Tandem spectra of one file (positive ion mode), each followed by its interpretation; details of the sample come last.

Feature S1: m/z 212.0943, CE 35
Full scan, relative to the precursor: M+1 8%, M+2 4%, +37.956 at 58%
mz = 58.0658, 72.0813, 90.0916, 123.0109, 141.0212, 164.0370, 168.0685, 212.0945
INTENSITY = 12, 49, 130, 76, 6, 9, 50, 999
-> The ion is C7H18NO4S+. Likely class: Organic sulfonic acids and derivatives. Confidence 1.00. Retention 7.3 min.
Peaks:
- 58.0658 C3H8N+ (loss of C4H10O4S)
- 72.0813 C4H10N+ (loss of C3H8O4S)
- 90.0916 C4H12NO+ (loss of C3H6O3S)
- 123.0109 C3H7O3S+ (loss of C4H11NO)
- 141.0212 C3H9O4S+ (loss of C4H9N)
- 164.0370 C5H10NO3S+ (loss of C2H8O)
- 168.0685 C5H14NO3S+ (loss of C2H4O)
- 212.0945 C7H18NO4S+ (precursor)

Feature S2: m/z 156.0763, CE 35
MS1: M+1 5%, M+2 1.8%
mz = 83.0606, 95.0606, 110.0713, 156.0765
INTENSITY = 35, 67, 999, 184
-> C6H9N3O2, seen as [M+H]+; assigned to histidine, NC(Cc1c[nH]cn1)C(=O)O. Likely class: Carboxylic acids and derivatives. Confidence 0.91. Retention 7.4 min.
Possible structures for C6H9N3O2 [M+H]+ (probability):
- 0.91 histidine, NC(Cc1c[nH]cn1)C(=O)O
- 0.09 none of these
Peaks:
- 95.0606 C5H7N2+ (loss of CH3NO2)
- 110.0713 C5H8N3+ histidine immonium
- 156.0765 C6H10N3O2+ (precursor)

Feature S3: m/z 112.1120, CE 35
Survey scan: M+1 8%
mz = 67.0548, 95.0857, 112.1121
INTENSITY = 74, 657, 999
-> The ion is C7H14N+. Confidence 1.00. Retention 7.5 min.
Peaks:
- 67.0548 C5H7+ (loss of C2H7N)
- 95.0857 C7H11+ (loss of NH3)
- 112.1121 C7H14N+ (precursor)

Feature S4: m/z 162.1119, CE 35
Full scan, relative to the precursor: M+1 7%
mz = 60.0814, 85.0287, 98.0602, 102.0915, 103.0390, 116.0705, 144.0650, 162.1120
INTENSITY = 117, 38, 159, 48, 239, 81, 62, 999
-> The ion is C7H16NO3+. Confidence 1.00. Retention 7.7 min.
Peaks:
- 60.0814 C3H10N+ (loss of C4H6O3)
- 85.0287 C4H5O2+ (loss of C3H11NO)
- 98.0602 C5H8NO+ (loss of C2H8O2)
- 102.0915 C5H12NO+ (loss of C2H4O2)
- 103.0390 C4H7O3+ (loss of C3H9N)
- 116.0705 C5H10NO2+ (loss of C2H6O)
- 162.1120 C7H16NO3+ (precursor)

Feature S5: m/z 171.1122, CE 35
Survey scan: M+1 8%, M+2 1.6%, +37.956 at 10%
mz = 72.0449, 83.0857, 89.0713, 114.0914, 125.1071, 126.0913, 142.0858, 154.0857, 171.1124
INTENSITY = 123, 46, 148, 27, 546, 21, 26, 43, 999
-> The ion is C8H15N2O2+. Confidence 0.99. Retention 7.7 min.
Peaks:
- 72.0449 C3H6NO+ (loss of C5H9NO)
- 83.0857 C6H11+ (loss of C2H4N2O2)
- 89.0713 C3H9N2O+ (loss of C5H6O)
- 114.0914 C6H12NO+ (loss of C2H3NO)
- 125.1071 C7H13N2+ (loss of CH2O2)
- 142.0858 C7H12NO2+ (loss of CH3N)
- 154.0857 C8H12NO2+ (loss of NH3)
- 171.1124 C8H15N2O2+ (precursor)

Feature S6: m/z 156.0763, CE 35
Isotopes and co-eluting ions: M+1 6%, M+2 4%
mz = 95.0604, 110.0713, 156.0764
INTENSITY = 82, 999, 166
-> C6H9N3O2, seen as [M+H]+; assigned to histidine, NC(Cc1c[nH]cn1)C(=O)O. Likely class: Carboxylic acids and derivatives. Confidence 0.91. Retention 7.8 min.
Possible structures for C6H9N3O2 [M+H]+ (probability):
- 0.91 histidine, NC(Cc1c[nH]cn1)C(=O)O
- 0.09 none of these
Peaks:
- 95.0604 C5H7N2+ (loss of CH3NO2)
- 110.0713 C5H8N3+ histidine immonium
- 156.0764 C6H10N3O2+ (precursor)

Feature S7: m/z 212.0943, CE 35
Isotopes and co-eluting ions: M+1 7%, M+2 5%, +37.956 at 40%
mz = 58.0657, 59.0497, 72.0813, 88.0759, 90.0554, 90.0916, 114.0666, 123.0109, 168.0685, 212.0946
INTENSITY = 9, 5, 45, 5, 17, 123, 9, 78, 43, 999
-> The ion is C7H18NO4S+. Likely class: Organic sulfonic acids and derivatives. Confidence 1.00. Retention 7.8 min.
Peaks:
- 58.0657 C3H8N+ (loss of C4H10O4S)
- 59.0497 C3H7O+ (loss of C4H11NO3S)
- 72.0813 C4H10N+ (loss of C3H8O4S)
- 88.0759 C4H10NO+ (loss of C3H8O3S)
- 90.0554 C3H8NO2+ (loss of C4H10O2S)
- 90.0916 C4H12NO+ (loss of C3H6O3S)
- 123.0109 C3H7O3S+ (loss of C4H11NO)
- 168.0685 C5H14NO3S+ (loss of C2H4O)
- 212.0946 C7H18NO4S+ (precursor)

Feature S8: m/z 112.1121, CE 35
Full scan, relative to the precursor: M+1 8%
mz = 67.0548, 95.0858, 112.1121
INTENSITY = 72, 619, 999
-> The ion is C7H14N+. Confidence 1.00. Retention 7.8 min.
Peaks:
- 67.0548 C5H7+ (loss of C2H7N)
- 95.0858 C7H11+ (loss of NH3)
- 112.1121 C7H14N+ (precursor)

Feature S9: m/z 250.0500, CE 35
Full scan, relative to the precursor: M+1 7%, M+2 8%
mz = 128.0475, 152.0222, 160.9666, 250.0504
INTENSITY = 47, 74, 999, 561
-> The ion is C7H17KNO4S+. This ion alone may not settle the call. Confidence 0.93. Retention 7.9 min.
Peaks:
- 128.0475 C4H11KNO+ (loss of C3H6O3S)
- 160.9666 C3H6KO3S+ (loss of C4H11NO)
- 250.0504 C7H17KNO4S+ (precursor)

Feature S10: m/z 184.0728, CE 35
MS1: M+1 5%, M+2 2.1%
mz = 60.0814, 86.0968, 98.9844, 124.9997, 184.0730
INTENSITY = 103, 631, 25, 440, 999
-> The ion is C5H15NO4P+. Possibly formed in the source. Confidence 1.00. Retention 7.9 min.
Peaks:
- 60.0814 C3H10N+ (loss of C2H5O4P)
- 86.0968 C5H12N+ (loss of H3PO4)
- 124.9997 C2H6O4P+ (loss of C3H9N)
- 184.0730 C5H15NO4P+ (precursor)

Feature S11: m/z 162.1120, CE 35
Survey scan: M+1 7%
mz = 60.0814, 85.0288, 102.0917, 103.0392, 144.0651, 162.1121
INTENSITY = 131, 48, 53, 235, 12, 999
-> The ion is C7H16NO3+. Confidence 1.00. Retention 8.1 min.
Peaks:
- 60.0814 C3H10N+ (loss of C4H6O3)
- 85.0288 C4H5O2+ (loss of C3H11NO)
- 102.0917 C5H12NO+ (loss of C2H4O2)
- 103.0392 C4H7O3+ (loss of C3H9N)
- 162.1121 C7H16NO3+ (precursor)

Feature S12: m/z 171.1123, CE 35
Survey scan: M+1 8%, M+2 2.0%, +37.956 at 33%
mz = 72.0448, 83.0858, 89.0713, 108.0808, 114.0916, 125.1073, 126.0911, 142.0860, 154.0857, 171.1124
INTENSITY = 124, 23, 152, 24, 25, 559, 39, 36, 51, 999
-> The ion is C8H15N2O2+. Confidence 0.99. Retention 8.1 min.
Peaks:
- 72.0448 C3H6NO+ (loss of C5H9NO)
- 83.0858 C6H11+ (loss of C2H4N2O2)
- 89.0713 C3H9N2O+ (loss of C5H6O)
- 108.0808 C7H10N+ (loss of CH5NO2)
- 114.0916 C6H12NO+ (loss of C2H3NO)
- 125.1073 C7H13N2+ (loss of CH2O2)
- 126.0911 C7H12NO+ (loss of CH3NO)
- 142.0860 C7H12NO2+ (loss of CH3N)
- 154.0857 C8H12NO2+ (loss of NH3)
- 171.1124 C8H15N2O2+ (precursor)

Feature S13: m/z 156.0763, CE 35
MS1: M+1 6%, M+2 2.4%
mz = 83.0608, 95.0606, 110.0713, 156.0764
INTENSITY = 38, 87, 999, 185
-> C6H9N3O2, seen as [M+H]+; assigned to histidine, NC(Cc1c[nH]cn1)C(=O)O. Likely class: Carboxylic acids and derivatives. Confidence 0.91. Retention 8.2 min.
Possible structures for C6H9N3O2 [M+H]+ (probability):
- 0.91 histidine, NC(Cc1c[nH]cn1)C(=O)O
- 0.09 none of these
Peaks:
- 95.0606 C5H7N2+ (loss of CH3NO2)
- 110.0713 C5H8N3+ histidine immonium
- 156.0764 C6H10N3O2+ (precursor)

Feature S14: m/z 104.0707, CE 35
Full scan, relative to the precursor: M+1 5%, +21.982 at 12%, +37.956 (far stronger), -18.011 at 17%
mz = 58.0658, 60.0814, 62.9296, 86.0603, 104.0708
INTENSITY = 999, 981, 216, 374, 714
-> The ion is C4H10NO2+. Confidence 0.93. Retention 8.2 min.
Possible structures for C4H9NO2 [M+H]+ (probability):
- 0.08 2-(dimethylamino)-2-hydroxyacetaldehyde, CN(C)C(O)C=O
- 0.05 N-Ethylglycine, CCNCC(=O)O
- 0.87 none of these
Peaks:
- 58.0658 C3H8N+ (loss of CH2O2)
- 60.0814 C3H10N+ (loss of CO2)
- 86.0603 C4H8NO+ (loss of H2O)
- 104.0708 C4H10NO2+ (precursor)

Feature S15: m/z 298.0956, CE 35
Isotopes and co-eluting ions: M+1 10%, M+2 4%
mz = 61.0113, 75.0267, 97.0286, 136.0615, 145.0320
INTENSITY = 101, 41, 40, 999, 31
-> Neutral formula C11H15N5O3S ([M+H]+); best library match 5'-methylthioadenosine, SMILES n1cnc2c(ncn2C2OC(CSC)C(O)C2O)c1N. Stereochemistry is not determined. Class: 5-deoxyribonucleosides. Retention 8.2 min.
Peaks:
- 61.0113 C2H5S+
- 75.0267 C3H7S+
- 97.0286 C5H5O2+
- 136.0615 C5H6N5+ protonated adenine
- 145.0320 C6H9O2S+ (loss of C5H7N5O)

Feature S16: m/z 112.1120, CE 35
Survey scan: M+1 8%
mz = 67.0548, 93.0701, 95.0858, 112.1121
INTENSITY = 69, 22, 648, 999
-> The ion is C7H14N+. Confidence 1.00. Retention 8.2 min.
Peaks:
- 67.0548 C5H7+ (loss of C2H7N)
- 95.0858 C7H11+ (loss of NH3)
- 112.1121 C7H14N+ (precursor)

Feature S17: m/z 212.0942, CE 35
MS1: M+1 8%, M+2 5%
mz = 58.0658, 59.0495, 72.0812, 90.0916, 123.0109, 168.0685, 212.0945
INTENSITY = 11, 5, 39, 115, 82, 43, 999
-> The ion is C7H18NO4S+. Likely class: Organic sulfonic acids and derivatives. Confidence 1.00. Retention 8.3 min.
Peaks:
- 58.0658 C3H8N+ (loss of C4H10O4S)
- 59.0495 C3H7O+ (loss of C4H11NO3S)
- 72.0812 C4H10N+ (loss of C3H8O4S)
- 90.0916 C4H12NO+ (loss of C3H6O3S)
- 123.0109 C3H7O3S+ (loss of C4H11NO)
- 168.0685 C5H14NO3S+ (loss of C2H4O)
- 212.0945 C7H18NO4S+ (precursor)

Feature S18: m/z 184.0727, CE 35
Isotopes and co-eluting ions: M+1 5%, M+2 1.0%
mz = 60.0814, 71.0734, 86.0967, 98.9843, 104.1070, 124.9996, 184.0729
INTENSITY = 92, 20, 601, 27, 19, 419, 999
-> The ion is C5H15NO4P+. Confidence 1.00. Retention 8.3 min.
Peaks:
- 60.0814 C3H10N+ (loss of C2H5O4P)
- 86.0967 C5H12N+ (loss of H3PO4)
- 98.9843 H4O4P+ (loss of C5H11N)
- 124.9996 C2H6O4P+ (loss of C3H9N)
- 184.0729 C5H15NO4P+ (precursor)

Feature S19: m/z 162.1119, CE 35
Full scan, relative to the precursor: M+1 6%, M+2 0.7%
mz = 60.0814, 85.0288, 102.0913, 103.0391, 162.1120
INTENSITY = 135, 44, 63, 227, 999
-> The ion is C7H16NO3+. Confidence 1.00. Retention 8.5 min.
Peaks:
- 60.0814 C3H10N+ (loss of C4H6O3)
- 85.0288 C4H5O2+ (loss of C3H11NO)
- 102.0913 C5H12NO+ (loss of C2H4O2)
- 103.0391 C4H7O3+ (loss of C3H9N)
- 162.1120 C7H16NO3+ (precursor)

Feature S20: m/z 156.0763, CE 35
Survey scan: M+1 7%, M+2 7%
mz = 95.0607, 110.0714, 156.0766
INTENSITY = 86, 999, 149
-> C6H9N3O2, seen as [M+H]+; assigned to histidine, NC(Cc1c[nH]cn1)C(=O)O. Likely class: Carboxylic acids and derivatives. Confidence 0.95. Retention 8.6 min.
Possible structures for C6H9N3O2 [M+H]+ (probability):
- 0.95 histidine, NC(Cc1c[nH]cn1)C(=O)O
- 0.05 none of these
Peaks:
- 95.0607 C5H7N2+ (loss of CH3NO2)
- 110.0714 C5H8N3+ histidine immonium
- 156.0766 C6H10N3O2+ (precursor)

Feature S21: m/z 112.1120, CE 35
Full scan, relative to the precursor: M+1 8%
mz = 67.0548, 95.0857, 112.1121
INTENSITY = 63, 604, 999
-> The ion is C7H14N+. Confidence 1.00. Retention 8.6 min.
Peaks:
- 67.0548 C5H7+ (loss of C2H7N)
- 95.0857 C7H11+ (loss of NH3)
- 112.1121 C7H14N+ (precursor)

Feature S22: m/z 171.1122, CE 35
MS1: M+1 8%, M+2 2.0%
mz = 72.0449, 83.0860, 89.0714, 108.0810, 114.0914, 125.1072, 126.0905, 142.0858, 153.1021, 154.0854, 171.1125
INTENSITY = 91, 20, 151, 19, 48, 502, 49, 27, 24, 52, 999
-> The ion is C8H15N2O2+. Confidence 0.99. Retention 8.6 min.
Peaks:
- 72.0449 C3H6NO+ (loss of C5H9NO)
- 83.0860 C6H11+ (loss of C2H4N2O2)
- 89.0714 C3H9N2O+ (loss of C5H6O)
- 114.0914 C6H12NO+ (loss of C2H3NO)
- 125.1072 C7H13N2+ (loss of CH2O2)
- 126.0905 C7H12NO+ (loss of CH3NO)
- 142.0858 C7H12NO2+ (loss of CH3N)
- 153.1021 C8H13N2O+ (loss of H2O)
- 154.0854 C8H12NO2+ (loss of NH3)
- 171.1125 C8H15N2O2+ (precursor)

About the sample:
Species: Mus musculus
Mass spectrometer: Thermo Q Exactive Orbitrap
Preparation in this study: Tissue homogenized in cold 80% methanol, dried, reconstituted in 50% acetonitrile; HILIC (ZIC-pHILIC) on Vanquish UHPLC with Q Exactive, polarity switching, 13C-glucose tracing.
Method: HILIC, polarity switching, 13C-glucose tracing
Genotype: wild type
Material: placenta
Sample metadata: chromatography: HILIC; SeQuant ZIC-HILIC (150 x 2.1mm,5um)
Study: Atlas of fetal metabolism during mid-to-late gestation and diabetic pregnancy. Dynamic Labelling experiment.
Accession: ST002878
